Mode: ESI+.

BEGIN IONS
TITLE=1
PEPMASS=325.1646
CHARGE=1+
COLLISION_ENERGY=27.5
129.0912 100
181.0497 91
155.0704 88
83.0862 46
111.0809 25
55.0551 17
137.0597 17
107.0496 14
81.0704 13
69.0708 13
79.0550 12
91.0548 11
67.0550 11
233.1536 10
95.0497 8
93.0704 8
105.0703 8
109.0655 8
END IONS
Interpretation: Likely formula C17H24O6 ([M+H]+, ion C17H25O6+). (p = 0.92).
Peak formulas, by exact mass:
  55.0551 C4H7+
  67.0550 C5H7+
  69.0708 C5H9+
  79.0550 C6H7+
  81.0704 C6H9+
  83.0862 C6H11+
  91.0548 C7H7+
  93.0704 C7H9+
  95.0497 C6H7O+
  105.0703 C8H9+
  107.0496 C7H7O+
  109.0655 C7H9O+
  111.0809 C7H11O+
  129.0912 C7H13O2+
  137.0597 C8H9O2+
  155.0704 C8H11O3+
  181.0497 C9H9O4+
  233.1536 C15H21O2+

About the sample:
Source given for the study: Syzygium hancei
Acquired on: Q Exactive
Dataset: Reference metabolome of Syzygium hancei, several tissues, redundant spectra removed
